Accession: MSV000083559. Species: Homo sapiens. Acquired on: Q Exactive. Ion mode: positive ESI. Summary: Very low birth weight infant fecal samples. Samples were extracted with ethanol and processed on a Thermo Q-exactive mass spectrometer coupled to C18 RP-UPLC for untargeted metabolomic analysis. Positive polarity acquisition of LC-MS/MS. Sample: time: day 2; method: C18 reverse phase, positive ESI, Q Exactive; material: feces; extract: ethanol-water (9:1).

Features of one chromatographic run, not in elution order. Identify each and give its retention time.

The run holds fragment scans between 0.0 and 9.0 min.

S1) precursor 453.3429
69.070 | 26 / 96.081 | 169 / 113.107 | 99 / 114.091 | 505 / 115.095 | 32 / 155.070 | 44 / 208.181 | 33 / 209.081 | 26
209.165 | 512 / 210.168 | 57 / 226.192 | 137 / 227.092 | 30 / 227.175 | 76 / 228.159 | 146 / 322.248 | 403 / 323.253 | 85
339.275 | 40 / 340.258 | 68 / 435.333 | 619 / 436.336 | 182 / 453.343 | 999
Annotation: Ion formula C24H45N4O4+; adduct and structure open. Likely class: Lactams. (p = 0.99). Observed at 2.1 min.
Peaks: 69.070 = C5H9+; 96.081 = C6H10N+; 113.107 = C6H13N2+; 114.091 = C6H12NO+; 155.070 = C8H11O3+; 208.181 = C12H22N3+; 209.165 = C12H21N2O+; 226.192 = C12H24N3O+; 227.175 = C12H23N2O2+; 228.159 = C12H22NO3+; 322.248 = C18H32N3O2+ (loss of C6H13NO2); 339.275 = C18H35N4O2+ (loss of C6H10O2); 340.258 = C18H34N3O3+ (loss of C6H11NO); 435.333 = C24H43N4O3+ (loss of H2O); 453.343 = C24H45N4O4+ precursor

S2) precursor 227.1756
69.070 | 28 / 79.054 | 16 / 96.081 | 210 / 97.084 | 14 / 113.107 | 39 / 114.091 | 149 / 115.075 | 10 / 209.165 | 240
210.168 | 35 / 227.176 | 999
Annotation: Ion formula C12H23N2O2+; adduct and structure open. (p = 0.99). Observed at 1.0 min.
Peaks: 69.070 = C5H9+ (loss of C7H14N2O2); 79.054 = C6H7+ (loss of C6H16N2O2); 96.081 = C6H10N+ (loss of C6H13NO2); 113.107 = C6H13N2+ (loss of C6H10O2); 114.091 = C6H12NO+ (loss of C6H11NO); 115.075 = C6H11O2+ (loss of C6H12N2); 209.165 = C12H21N2O+ (loss of H2O); 227.176 = C12H23N2O2+ precursor

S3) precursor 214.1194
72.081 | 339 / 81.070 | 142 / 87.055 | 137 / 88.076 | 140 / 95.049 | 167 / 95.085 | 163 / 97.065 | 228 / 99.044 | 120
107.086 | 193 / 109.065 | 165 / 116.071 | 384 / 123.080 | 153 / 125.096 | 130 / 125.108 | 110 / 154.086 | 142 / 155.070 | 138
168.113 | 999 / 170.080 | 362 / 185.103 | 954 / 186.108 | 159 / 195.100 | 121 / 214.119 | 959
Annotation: Ion C9H16N3O3+, likely [M+H]+ of C9H15N3O3; structure open. (p = 0.90). Observed at 0.7 min.
Peaks: 72.081 = C4H10N+ (loss of C5H6N2O3); 81.070 = C6H9+ (loss of C3H7N3O3); 87.055 = C3H7N2O+ (loss of C6H9NO2); 88.076 = C4H10NO+ (loss of C5H6N2O2); 95.049 = C6H7O+ (loss of C3H9N3O2); 95.085 = C7H11+ (loss of C2H5N3O3); 97.065 = C6H9O+ (loss of C3H7N3O2); 99.044 = C5H7O2+ (loss of C4H9N3O); 107.086 = C8H11+ (loss of CH5N3O3); 109.065 = C7H9O+ (loss of C2H7N3O2); 116.071 = C5H10NO2+ (loss of C4H6N2O); 123.080 = C8H11O+ (loss of CH5N3O2); 125.096 = C8H13O+ (loss of CH3N3O2); 125.108 = C7H13N2+ (loss of C2H3NO3); 154.086 = C8H12NO2+ (loss of CH4N2O); 155.070 = C8H11O3+ (loss of CH5N3); 168.113 = C8H14N3O+ (loss of CH2O2); 195.100 = C9H13N3O2+•; 214.119 = C9H16N3O3+ precursor

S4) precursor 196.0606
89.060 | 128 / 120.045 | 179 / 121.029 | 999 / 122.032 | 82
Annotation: Ion C9H10NO4+, likely [M+H]+ of C9H9NO4; structure open. (p = 0.95). Observed at 0.8 min.
Peaks: 120.045 = C7H6NO+ (loss of C2H4O3); 121.029 = C7H5O2+ (loss of C2H5NO2)
Structure candidates for C9H9NO4 [M+H]+, most likely first: Salicyluric acid, O=C(O)CNC(=O)c1ccccc1O (0.09); 4-Hydroxyhippuric acid, O=C(O)CNC(=O)c1ccc(O)cc1 (0.05); m-Hydroxyhippuric acid, O=C(O)CNC(=O)c1cccc(O)c1 (0.04); none of these (0.82)

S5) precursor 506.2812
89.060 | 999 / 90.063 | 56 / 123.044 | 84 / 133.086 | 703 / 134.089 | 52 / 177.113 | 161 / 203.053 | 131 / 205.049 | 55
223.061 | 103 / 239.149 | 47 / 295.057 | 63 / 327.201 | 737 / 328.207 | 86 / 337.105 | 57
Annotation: Ion C20H44NO13+, likely [M+NH4]+ of C20H40O13; structure open. Likely class: Organooxygen compounds. (p = 0.94). Observed at 1.7 min.
Peaks: 89.060 = C4H9O2+; 123.044 = C7H7O2+; 133.086 = C6H13O3+; 177.113 = C8H17O4+; 205.049 = C11H9O4+; 223.061 = C11H11O5+; 239.149 = C10H23O6+; 327.201 = C14H31O8+ (loss of C6H13NO5)
Structure candidates for C20H40O13 [M+NH4]+, most likely first: OCCOCCOCCOCCOCCOCCOCCOC1OC(CO)C(O)C(O)C1O (in silico) (0.20); none of these (0.80)

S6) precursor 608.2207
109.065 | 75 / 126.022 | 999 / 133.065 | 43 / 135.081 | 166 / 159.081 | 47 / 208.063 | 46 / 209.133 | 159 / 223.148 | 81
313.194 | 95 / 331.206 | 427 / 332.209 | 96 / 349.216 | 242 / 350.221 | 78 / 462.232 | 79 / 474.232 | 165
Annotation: Ion C26H42NO11S2+, likely [M+H]+ of C26H41NO11S2; structure open. (p = 0.92). Observed at 1.7 min.
Peaks: 109.065 = C7H9O+; 126.022 = C2H8NO3S+; 133.065 = C9H9O+; 135.081 = C9H11O+; 159.081 = C11H11O+; 208.063 = C7H14NO4S+; 209.133 = C16H17+; 223.148 = C17H19+; 313.194 = C24H25+; 331.206 = C24H27O+; 349.216 = C24H29O2+

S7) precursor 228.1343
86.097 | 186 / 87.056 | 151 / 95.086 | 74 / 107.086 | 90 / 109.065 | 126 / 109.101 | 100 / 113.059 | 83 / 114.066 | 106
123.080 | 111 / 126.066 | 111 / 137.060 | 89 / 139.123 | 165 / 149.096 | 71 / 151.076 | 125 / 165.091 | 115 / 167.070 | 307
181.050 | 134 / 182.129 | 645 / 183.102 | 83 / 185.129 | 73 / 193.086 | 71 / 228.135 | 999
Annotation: Ion C10H18N3O3+, likely [M+H]+ of C10H17N3O3; structure open. Likely class: Carboxylic acids and derivatives. (p = 0.94). Observed at 1.5 min.
Peaks: 86.097 = C5H12N+ (loss of C5H6N2O3); 87.056 = C3H7N2O+ (loss of C7H11NO2); 95.086 = C7H11+ (loss of C3H7N3O3); 107.086 = C8H11+ (loss of C2H7N3O3); 109.065 = C7H9O+ (loss of C3H9N3O2); 109.101 = C8H13+ (loss of C2H5N3O3); 114.066 = C4H8N3O+ (loss of C6H10O2); 123.080 = C8H11O+ (loss of C2H7N3O2); 126.066 = C5H8N3O+ (loss of C5H10O2); 137.060 = C8H9O2+ (loss of C2H9N3O); 139.123 = C8H15N2+ (loss of C2H3NO3); 151.076 = C9H11O2+ (loss of CH7N3O); 167.070 = C9H11O3+ (loss of CH7N3); 182.129 = C9H16N3O+ (loss of CH2O2); 185.129 = C9H17N2O2+ (loss of HNCO); 228.135 = C10H18N3O3+ precursor

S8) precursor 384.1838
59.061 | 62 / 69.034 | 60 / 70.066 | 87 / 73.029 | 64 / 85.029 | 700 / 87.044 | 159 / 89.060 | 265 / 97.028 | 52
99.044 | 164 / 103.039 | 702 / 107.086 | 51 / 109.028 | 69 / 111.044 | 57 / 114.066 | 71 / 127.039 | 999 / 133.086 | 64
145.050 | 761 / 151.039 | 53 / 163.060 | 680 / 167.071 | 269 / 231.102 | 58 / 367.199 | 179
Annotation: Ion C15H30NO10+, likely [M+NH4]+ of C15H26O10; structure open. (p = 0.95). Observed at 1.7 min.
Peaks: 69.034 = C4H5O+; 73.029 = C3H5O2+; 85.029 = C4H5O2+; 87.044 = C4H7O2+; 89.060 = C4H9O2+; 97.028 = C5H5O2+; 99.044 = C5H7O2+; 103.039 = C4H7O3+; 107.086 = C8H11+; 109.028 = C6H5O2+; 111.044 = C6H7O2+; 127.039 = C6H7O3+; 133.086 = C6H13O3+; 145.050 = C6H9O4+; 151.039 = C8H7O3+; 163.060 = C6H11O5+; 167.071 = C9H11O3+
Structure candidates for C15H26O10 [M+NH4]+, most likely first: CC(C)OC1OC(COC(=O)CC(C)(O)CC(=O)O)C(O)C(O)C1O (0.22); CC(C)OC1OC(CO)C(OC(=O)CC(C)(O)CC(=O)O)C(O)C1O (0.13); none of these (0.65)

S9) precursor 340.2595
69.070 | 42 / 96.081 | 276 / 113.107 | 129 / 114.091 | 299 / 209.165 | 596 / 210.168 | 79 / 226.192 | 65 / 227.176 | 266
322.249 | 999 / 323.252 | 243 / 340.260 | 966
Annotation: Ion formula C18H34N3O3+; adduct and structure open. (p = 0.99). Observed at 1.8 min.
Peaks: 69.070 = C5H9+; 96.081 = C6H10N+; 113.107 = C6H13N2+; 114.091 = C6H12NO+; 209.165 = C12H21N2O+ (loss of C6H13NO2); 226.192 = C12H24N3O+ (loss of C6H10O2); 227.176 = C12H23N2O2+ (loss of C6H11NO); 322.249 = C18H32N3O2+ (loss of H2O); 340.260 = C18H34N3O3+ precursor
